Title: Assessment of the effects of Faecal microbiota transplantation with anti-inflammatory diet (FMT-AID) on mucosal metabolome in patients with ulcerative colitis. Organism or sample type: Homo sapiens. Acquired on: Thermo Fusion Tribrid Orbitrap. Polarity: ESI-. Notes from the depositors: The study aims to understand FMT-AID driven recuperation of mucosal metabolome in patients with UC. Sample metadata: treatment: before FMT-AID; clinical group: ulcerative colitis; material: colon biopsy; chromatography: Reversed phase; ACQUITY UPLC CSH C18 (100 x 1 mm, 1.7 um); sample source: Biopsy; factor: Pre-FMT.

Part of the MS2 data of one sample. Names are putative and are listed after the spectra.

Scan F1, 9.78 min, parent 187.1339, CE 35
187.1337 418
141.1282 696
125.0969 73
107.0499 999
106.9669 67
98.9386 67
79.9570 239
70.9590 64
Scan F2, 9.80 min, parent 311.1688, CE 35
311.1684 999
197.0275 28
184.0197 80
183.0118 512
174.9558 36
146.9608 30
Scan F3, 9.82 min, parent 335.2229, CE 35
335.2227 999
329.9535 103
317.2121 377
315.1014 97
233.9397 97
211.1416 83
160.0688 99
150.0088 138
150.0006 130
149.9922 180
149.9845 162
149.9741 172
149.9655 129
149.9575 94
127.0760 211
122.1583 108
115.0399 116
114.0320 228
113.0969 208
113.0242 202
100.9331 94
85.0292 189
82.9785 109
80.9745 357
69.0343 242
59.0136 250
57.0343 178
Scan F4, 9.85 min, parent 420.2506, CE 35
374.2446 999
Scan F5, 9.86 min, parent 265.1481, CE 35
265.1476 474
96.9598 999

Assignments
F1 (187.1339): Composition C10H19O3-; not identified further.
Peak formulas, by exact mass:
- m/z 187.1337 precursor
- m/z 141.1282 C9H17O- (CH2O2 lost)
- m/z 125.0969 C8H13O- (C2H6O2 lost)
- m/z 107.0499 C7H7O- (C3H12O2 lost)
F2 (311.1688): Ion C17H27O3S-, likely [M-H]- of C17H28O3S; structure open.
Peak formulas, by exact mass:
- m/z 311.1684 precursor
- m/z 197.0275 C9H9O3S-
- m/z 184.0197 C8H8O3S-•
- m/z 183.0118 C8H7O3S-
Possible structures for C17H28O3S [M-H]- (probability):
- 4-undecan-3-ylbenzenesulfonic acid, CCCCCCCCC(CC)c1ccc(S(=O)(=O)O)cc1 (13%)
- 4-undecan-6-ylbenzenesulfonic acid, CCCCCC(CCCCC)c1ccc(S(=O)(=O)O)cc1 (11%)
- C11-LAS, CCCCCCC(CCCC)c1ccc(S(=O)(=O)O)cc1 (7%)
- 4-undecan-2-ylbenzenesulfonic acid, CCCCCCCCCC(C)c1ccc(S(=O)(=O)O)cc1 (7%)
- other (62%)
F3 (335.2229): Composition C20H31O4-; not identified further.
Peak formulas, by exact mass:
- m/z 335.2227 precursor
- m/z 317.2121 C20H29O3- (H2O lost)
- m/z 127.0760 C7H11O2-
- m/z 115.0399 C5H7O3-
- m/z 113.0969 C7H13O-
- m/z 113.0242 C5H5O3-
- m/z 85.0292 C4H5O2-
- m/z 69.0343 C4H5O-
- m/z 59.0136 C2H3O2-
- m/z 57.0343 C3H5O-
F4 (420.2506): Composition C22H34N3O5-; not identified further.
Peak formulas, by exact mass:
- m/z 374.2446 C21H32N3O3- (CH2O2 lost)
F5 (265.1481): Dodecyl sulfate, CCCCCCCCCCCCOS(=O)(=O)O or a close isomer (C12H26O4S, [M-H]-).
Peak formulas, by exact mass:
- m/z 265.1476 precursor
- m/z 96.9598 HO4S-
Possible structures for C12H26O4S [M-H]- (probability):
- Dodecyl sulfate, CCCCCCCCCCCCOS(=O)(=O)O (91%)
- other (9%)
